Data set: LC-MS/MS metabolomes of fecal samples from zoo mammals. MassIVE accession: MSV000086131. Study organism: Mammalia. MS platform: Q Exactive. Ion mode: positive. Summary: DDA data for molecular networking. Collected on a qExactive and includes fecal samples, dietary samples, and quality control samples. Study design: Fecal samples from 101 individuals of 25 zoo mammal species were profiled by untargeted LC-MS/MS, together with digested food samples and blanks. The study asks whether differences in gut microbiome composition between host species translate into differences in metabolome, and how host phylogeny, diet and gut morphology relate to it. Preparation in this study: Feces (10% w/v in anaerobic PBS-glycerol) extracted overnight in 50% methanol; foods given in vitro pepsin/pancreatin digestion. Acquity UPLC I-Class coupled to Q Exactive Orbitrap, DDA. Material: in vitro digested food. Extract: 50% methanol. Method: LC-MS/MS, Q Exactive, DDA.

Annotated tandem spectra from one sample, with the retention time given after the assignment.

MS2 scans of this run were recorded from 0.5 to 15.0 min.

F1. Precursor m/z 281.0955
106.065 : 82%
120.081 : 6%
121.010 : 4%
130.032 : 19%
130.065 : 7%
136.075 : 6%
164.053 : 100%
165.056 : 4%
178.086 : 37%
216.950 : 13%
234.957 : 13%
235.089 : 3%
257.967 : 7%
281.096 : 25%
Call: Tentative composition C13H17N2O3S+. Estimated probability 0.59. tR 4.2 min.
Fragment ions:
106.065: C7H8N+
120.081: C8H10N+
121.010: C7H5S+
130.032: C5H8NOS+
130.065: C9H8N+
136.075: C8H10NO+
164.053: C9H10NS+
178.086: C10H12NO2+
281.096: C13H17N2O3S+ (precursor)

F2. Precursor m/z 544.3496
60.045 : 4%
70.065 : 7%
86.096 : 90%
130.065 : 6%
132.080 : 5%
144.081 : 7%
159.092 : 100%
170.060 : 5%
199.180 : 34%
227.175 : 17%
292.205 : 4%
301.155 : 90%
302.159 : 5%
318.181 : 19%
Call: Ion C29H46N5O5+, likely [M+H]+ of C29H45N5O5; structure open. Likely class: Polypeptides. Estimated probability 0.98. tR 4.2 min.
Fragment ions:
70.065: C4H8N+
86.096: C5H12N+
130.065: C9H8N+
132.080: C9H10N+
144.081: C10H10N+
159.092: C10H11N2+
170.060: C11H8NO+
199.180: C11H23N2O+
227.175: C12H23N2O2+
301.155: C17H21N2O3+
318.181: C17H24N3O3+

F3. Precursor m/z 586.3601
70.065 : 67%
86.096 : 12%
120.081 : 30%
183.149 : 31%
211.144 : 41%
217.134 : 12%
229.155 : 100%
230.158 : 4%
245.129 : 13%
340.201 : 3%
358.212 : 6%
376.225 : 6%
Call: Ion C31H48N5O6+, likely [M+H]+ of C31H47N5O6; structure open. Likely class: Polypeptides. Estimated probability 0.99. tR 4.1 min.
Fragment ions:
70.065: C4H8N+
86.096: C5H12N+
120.081: C8H10N+
183.149: C10H19N2O+
211.144: C11H19N2O2+
217.134: C13H17N2O+
229.155: C11H21N2O3+
245.129: C14H17N2O2+
358.212: C20H28N3O3+

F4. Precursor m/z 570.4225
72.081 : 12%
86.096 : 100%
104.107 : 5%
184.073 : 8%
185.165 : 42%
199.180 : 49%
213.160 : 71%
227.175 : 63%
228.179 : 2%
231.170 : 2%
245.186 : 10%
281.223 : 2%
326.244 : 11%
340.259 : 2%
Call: Ion C29H56N5O6+, likely [M+H]+ of C29H55N5O6; structure open. Estimated probability 0.99. tR 4.2 min.
Fragment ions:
72.081: C4H10N+
86.096: C5H12N+
104.107: C5H14NO+
185.165: C10H21N2O+
199.180: C11H23N2O+
213.160: C11H21N2O2+
227.175: C12H23N2O2+
245.186: C12H25N2O3+
326.244: C17H32N3O3+

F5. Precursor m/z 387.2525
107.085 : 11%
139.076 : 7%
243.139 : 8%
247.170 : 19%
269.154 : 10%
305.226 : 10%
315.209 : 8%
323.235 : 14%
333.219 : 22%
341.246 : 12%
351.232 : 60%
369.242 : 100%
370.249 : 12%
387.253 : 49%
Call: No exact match. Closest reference: Dehydrocholic acid, CC(CCC(=O)O)C1CCC2C3C(=O)CC4CC(=O)CCC4(C)C3CC(=O)C12C ([M+H-H2O]+ 385.2373), shifted by +2.0157 (+H2). Ion formula C24H35O4+. The link is tentative. tR 4.8 min.
Fragment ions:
107.085: C8H11+
243.139: C16H19O2+
305.226: C23H29+ (loss of CH6O4)
351.232: C24H31O2+ (loss of 2 H2O)
369.242: C24H33O3+ (loss of H2O)
387.253: C24H35O4+ (precursor)

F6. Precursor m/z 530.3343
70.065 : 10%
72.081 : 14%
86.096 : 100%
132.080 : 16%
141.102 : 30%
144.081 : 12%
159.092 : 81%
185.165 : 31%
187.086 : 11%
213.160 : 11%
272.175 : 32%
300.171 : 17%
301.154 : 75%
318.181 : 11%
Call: Ion C28H44N5O5+, likely [M+H]+ of C28H43N5O5; structure open. Likely class: Polypeptides. Estimated probability 0.98. tR 4.1 min.
Fragment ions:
70.065: C4H8N+
72.081: C4H10N+
86.096: C5H12N+
132.080: C9H10N+
141.102: C7H13N2O+
144.081: C10H10N+
159.092: C10H11N2+
185.165: C10H21N2O+
187.086: C11H11N2O+
213.160: C11H21N2O2+
272.175: C16H22N3O+
300.171: C17H22N3O2+
301.154: C17H21N2O3+
318.181: C17H24N3O3+

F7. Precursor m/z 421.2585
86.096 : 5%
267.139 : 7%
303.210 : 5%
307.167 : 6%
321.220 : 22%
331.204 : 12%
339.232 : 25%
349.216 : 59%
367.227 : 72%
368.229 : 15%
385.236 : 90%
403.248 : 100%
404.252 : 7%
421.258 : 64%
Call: The ion is C24H37O6+. Likely class: Steroids and steroid derivatives. Estimated probability 1.00. tR 4.3 min.
Fragment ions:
303.210: C23H27+
321.220: C23H29O+
331.204: C24H27O+ (loss of H10O5)
339.232: C23H31O2+ (loss of CH6O4)
349.216: C24H29O2+ (loss of H8O4)
367.227: C24H31O3+ (loss of 3 H2O)
385.236: C24H33O4+ (loss of 2 H2O)
403.248: C24H35O5+ (loss of H2O)
421.258: C24H37O6+ (precursor)

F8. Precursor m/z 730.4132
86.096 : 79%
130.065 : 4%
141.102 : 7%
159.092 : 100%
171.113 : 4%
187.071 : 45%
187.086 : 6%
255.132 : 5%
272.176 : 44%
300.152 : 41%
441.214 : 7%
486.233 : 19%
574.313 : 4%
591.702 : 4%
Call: Ion C36H56N7O9+, likely [M+H]+ of C36H55N7O9; structure open. Estimated probability 0.98. tR 4.3 min.
Fragment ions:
86.096: C5H12N+
141.102: C7H13N2O+
159.092: C10H11N2+
187.071: C7H11N2O4+
187.086: C11H11N2O+
272.176: C16H22N3O+
300.152: C8H22N5O7+
441.214: C23H29N4O5+
486.233: C24H32N5O6+

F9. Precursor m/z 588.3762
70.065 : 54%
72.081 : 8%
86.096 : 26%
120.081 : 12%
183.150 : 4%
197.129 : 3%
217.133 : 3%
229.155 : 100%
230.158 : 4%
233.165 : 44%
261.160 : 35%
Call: The ion is C31H50N5O6+. Estimated probability 0.99. tR 4.0 min.
Fragment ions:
70.065: C4H8N+
72.081: C4H10N+
86.096: C5H12N+
120.081: C8H10N+
183.150: C10H19N2O+
229.155: C11H21N2O3+
233.165: C14H21N2O+
261.160: C15H21N2O2+

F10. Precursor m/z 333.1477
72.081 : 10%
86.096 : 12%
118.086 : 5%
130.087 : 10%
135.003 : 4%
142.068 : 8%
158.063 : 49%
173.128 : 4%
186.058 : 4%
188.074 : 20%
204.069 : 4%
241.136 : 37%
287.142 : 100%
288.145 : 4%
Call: Ion C14H25N2O5S+, likely [M+H]+ of C14H24N2O5S; structure open. Likely class: Carboxylic acids and derivatives. Estimated probability 0.99. tR 4.4 min.
Fragment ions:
72.081: C4H10N+
86.096: C5H12N+
118.086: C5H12NO2+
130.087: C6H12NO2+
135.003: C2H3N2O5+
142.068: C7H12NS+
158.063: C7H12NOS+
186.058: C8H12NO2S+
188.074: C8H14NO2S+
204.069: C8H14NO3S+
241.136: C12H21N2OS+ (loss of C2H4O4)
287.142: C13H23N2O3S+ (loss of CH2O2)

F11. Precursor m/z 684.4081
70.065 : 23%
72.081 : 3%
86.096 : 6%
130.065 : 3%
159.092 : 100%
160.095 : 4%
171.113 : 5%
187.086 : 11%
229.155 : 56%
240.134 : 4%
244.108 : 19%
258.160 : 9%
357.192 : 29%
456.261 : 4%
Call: Ion C35H54N7O7+, likely [M+H]+ of C35H53N7O7; structure open. Likely class: Polypeptides. Estimated probability 0.99. tR 4.1 min.
Fragment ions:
70.065: C4H8N+
86.096: C5H12N+
159.092: C10H11N2+
171.113: C8H15N2O2+
187.086: C11H11N2O+
229.155: C11H21N2O3+
240.134: C11H18N3O3+
244.108: C13H14N3O2+
258.160: C15H20N3O+

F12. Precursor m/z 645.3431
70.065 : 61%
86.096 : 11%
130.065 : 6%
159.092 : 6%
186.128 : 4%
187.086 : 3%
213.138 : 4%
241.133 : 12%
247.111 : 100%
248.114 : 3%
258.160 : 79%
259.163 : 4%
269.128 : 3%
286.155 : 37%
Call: Ion C32H49N6O6S+, likely [M+H]+ of C32H48N6O6S; structure open. Likely class: Polypeptides. Estimated probability 0.98. tR 4.1 min.
Fragment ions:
70.065: C4H8N+
86.096: C5H12N+
130.065: C9H8N+
159.092: C10H11N2+
258.160: C15H20N3O+
